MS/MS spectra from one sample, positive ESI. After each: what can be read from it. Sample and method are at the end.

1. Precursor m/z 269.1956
strong (>30%): 89.0602 [C4H9O2+ loss of C8H20O4] 101.0602 [C5H9O2+ loss of C7H20O4] 117.0913 [C6H13O2+ loss of C6H16O4] 135.1016 [C6H15O3+ loss of C6H14O3]
medium (5-30%): 76.0770 87.0446 [C4H7O2+ loss of C8H22O4] 110.0718 133.0862 145.0879 151.0986 156.0790 163.0988 167.0724 175.0965 191.0617 207.0344 215.0428 228.1210
Ion formula C12H29O6+; adduct and structure open. Estimated probability 0.98. Observed at 40 s.

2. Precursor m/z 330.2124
strong (>30%): 89.0603 [C4H9O2+] 101.0602 [C5H9O2+] 133.0861 145.0860 [C7H13O3+ loss of C6H19NO5] 313.1855 [C13H29O8+ loss of NH3]
medium (5-30%): 86.0971 87.0446 [C4H7O2+] 90.0644 107.0707 [C4H11O3+] 130.1592 134.0894 149.0598 [C9H9O2+ loss of C4H23NO6] 151.0391 [C8H7O3+ loss of C5H25NO5] 151.0965 [C6H15O4+ loss of C7H17NO4] 163.0987 207.1225 269.1644 314.1903
Likely formula C13H28O8 ([M+NH4]+, ion C13H32NO8+). Likely class: Glycerolipids. Estimated probability 0.97. Observed at 84 s.
Possible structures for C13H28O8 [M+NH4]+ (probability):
  OCCOCCOCCOCC(O)COCCOCCO (in silico), p=7%
  OCCOCCOCCOCCOCC(O)COCCO (in silico), p=4%
  pentaerythritol ethoxylate (3/4 EO/OH), OCCOCC(COCCO)(COCCO)COCCO, p=3%
  not listed, p=86%

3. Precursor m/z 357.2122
strong (>30%): 89.0602 [C4H9O2+] 101.0601 [C5H9O2+] 133.0860
medium (5-30%): 87.0446 [C4H7O2+] 134.0895 145.0859 [C7H13O3+] 151.0965 [C6H15O4+] 177.1121 [C8H17O4+ loss of C7H16O5] 195.1227 [C8H19O5+ loss of C7H14O4] 207.1228 [C9H19O5+ loss of C6H14O4] 357.2110 [C15H33O9+ (precursor)]
weak (<5%): 90.0635 107.0707 [C4H11O3+] 163.0965 [C7H15O4+ loss of C8H18O5] 175.0964 [C8H15O4+ loss of C7H18O5] 185.0807 189.1120 197.0806
Ion formula C15H33O9+; adduct and structure open. Likely class: Glycerolipids. Estimated probability 1.00. Observed at 104 s.

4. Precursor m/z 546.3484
strong (>30%): 546.3483 [C24H52NO12+ (precursor)]
medium (5-30%): 89.0602 [C4H9O2+] 96.0812 [C6H10N+] 114.0916 [C6H12NO+] 202.1436 [C10H20NO3+] 246.1697 [C12H24NO4+] 264.1804 [C12H26NO5+] 290.1959 [C14H28NO5+] 308.2065 [C14H30NO6+] 352.2327 [C16H34NO7+ loss of C8H18O5] 353.2361 396.2589 [C18H38NO8+ loss of C6H14O4] 397.2621 440.2850 [C20H42NO9+ loss of C4H10O3]
weak (<5%): 158.1175 [C8H16NO2+] 334.2221 441.2885 484.3112 [C22H46NO10+ loss of C2H6O2]
Likely formula C24H51NO12 ([M+H]+, ion C24H52NO12+). Estimated probability 0.91. Observed at 112 s.
Possible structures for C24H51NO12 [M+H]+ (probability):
  OCCOCCOCCOCCN(CCOCCOCCOCCO)CCOCCOCCOCCO, p=10%
  not listed, p=90%

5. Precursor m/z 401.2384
strong (>30%): 89.0602 [C4H9O2+] 133.0860
medium (5-30%): 86.0970 87.0446 [C4H7O2+] 101.0601 [C5H9O2+] 103.0394 [C4H7O3+] 131.0703 [C6H11O3+] 134.0893 145.0860 [C7H13O3+] 177.1121 [C8H17O4+] 195.1226 [C8H19O5+] 315.0860 385.2044
weak (<5%): 90.0637 123.0442 [C7H7O2+] 147.0651 [C6H11O4+] 167.0698 [C9H11O3+] 330.1093
Likely formula C17H36O10 ([M+H]+, ion C17H37O10+). Estimated probability 0.97. Observed at 121 s.

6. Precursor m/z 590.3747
strong (>30%): 590.3743 [C26H56NO13+ (precursor)]
medium (5-30%): 89.0602 [C4H9O2+] 114.0916 [C6H12NO+] 133.0858 139.0389 [C7H7O3+] 153.0546 [C8H9O3+] 264.1804 [C12H26NO5+] 303.1440 [C14H23O7+] 308.2062 [C14H30NO6+] 334.2220 347.1697 352.2324 [C16H34NO7+] 396.2585 [C18H38NO8+ loss of C8H18O5] 440.2852 [C20H42NO9+ loss of C6H14O4] 572.3633 [C26H54NO12+ loss of H2O]
weak (<5%): 290.1958 [C14H28NO5+] 378.2478 391.1949
Likely formula C26H55NO13 ([M+H]+, ion C26H56NO13+). Estimated probability 0.94. Observed at 125 s.

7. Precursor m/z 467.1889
strong (>30%): 467.1886 [C21H32NaO10+ (precursor)]
weak (<5%): 124.0395 137.0599 [C8H9O2+] 183.0652 [C9H11O4+] 184.0731 [C9H12O4+•] 287.1300 437.1784 [C20H30NaO9+ loss of CH2O] 449.1775 [C21H30NaO9+ loss of H2O] 450.1814
Likely formula C21H32O10 ([M+Na]+, ion C21H32NaO10+). Estimated probability 0.97. Observed at 130 s.

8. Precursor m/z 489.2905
strong (>30%): 89.0602 [C4H9O2+] 133.0860
medium (5-30%): 87.0446 [C4H7O2+] 90.0635 101.0601 [C5H9O2+] 134.0892 145.0859 [C7H13O3+] 177.1121 [C8H17O4+] 265.1431 [C15H21O4+]
weak (<5%): 189.1118 [C9H17O4+] 195.1226 247.1328
Ion formula C21H45O12+; adduct and structure open. Estimated probability 0.97. Observed at 130 s.

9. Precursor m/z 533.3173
strong (>30%): 89.0602 [C4H9O2+] 133.0860 137.0597 [C8H9O2+]
medium (5-30%): 87.0446 [C4H7O2+] 101.0601 [C5H9O2+] 134.0894 145.0859 [C7H13O3+] 149.0596 [C9H9O2+] 161.0597 [C10H9O2+] 167.0701 [C9H11O3+] 177.1122 [C8H17O4+] 181.0495 [C9H9O4+] 193.0859 [C11H13O3+] 271.0963 [C16H15O4+] 285.1124 [C17H17O4+] 297.1120 315.1224
weak (<5%): 90.0637
Likely formula C23H48O13 ([M+H]+, ion C23H49O13+). Estimated probability 0.94. Observed at 137 s.

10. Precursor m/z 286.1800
strong (>30%): 254.1536 [C17H20NO+ loss of CH4O] 286.1798 [C18H24NO2+ (precursor)]
medium (5-30%): 255.1570
weak (<5%): 199.0985 212.1062 225.1290
Likely formula C18H23NO2 ([M+H]+, ion C18H24NO2+). Estimated probability 0.91. Observed at 159 s.
Possible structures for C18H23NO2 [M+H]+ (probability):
  Isococculidine, COc1ccc2c(c1)C13CC(OC)C=CC1CCN3CC2, p=30%
  COc1ccc2c(c1)C1CC(OC)C=C3CCN(CC2)C31, p=9%
  not listed, p=61%

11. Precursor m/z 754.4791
strong (>30%): 89.0602 [C4H9O2+] 103.0757 [C5H11O2+] 133.0860 147.1016 [C7H15O3+]
medium (5-30%): 87.0446 [C4H7O2+] 104.0791 117.0912 [C6H13O2+] 131.0703 [C6H11O3+] 177.1120 [C8H17O4+]
weak (<5%): 90.0634 134.0894 175.0965 221.1382 754.4796 [C33H72NO17+ (precursor)]
Likely formula C33H68O17 ([M+NH4]+, ion C33H72NO17+). Likely class: Organooxygen compounds. Estimated probability 0.94. Observed at 174 s.
Possible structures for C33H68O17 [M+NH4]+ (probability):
  COCCOCCOCCOCCOCCOCCOCCOCCOCCOCCOCCOCCOCCOCCOCCOCCO, p=48%
  not listed, p=52%

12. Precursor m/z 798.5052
strong (>30%): 89.0602 [C4H9O2+] 103.0757 [C5H11O2+] 133.0860 147.1015 [C7H15O3+]
medium (5-30%): 87.0446 [C4H7O2+] 104.0790 117.0912 [C6H13O2+] 131.0704 [C6H11O3+] 177.1120 [C8H17O4+]
weak (<5%): 90.0634 134.0893
Likely formula C35H72O18 ([M+NH4]+, ion C35H76NO18+). Likely class: Organooxygen compounds. Estimated probability 0.93. Observed at 177 s.
Possible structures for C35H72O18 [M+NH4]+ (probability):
  COCCOCCOCCOCCOCCOCCOCCOCCOCCOCCOCCOCCOCCOCCOCCOCCOCCO, p=45%
  COCCOCCOCCOCCOCC(COCCOCCOCCOCCOC)(COCCOCCOCCOCCOC)COCC(O)CO, p=4%
  not listed, p=51%

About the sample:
Listed for the study as a whole: Homo sapiens, environmental samples
Acquired on: Orbitrap (Q-Exactive)
Preparation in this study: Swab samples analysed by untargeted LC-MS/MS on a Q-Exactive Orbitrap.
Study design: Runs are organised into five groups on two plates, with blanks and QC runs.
Sample: material: swab
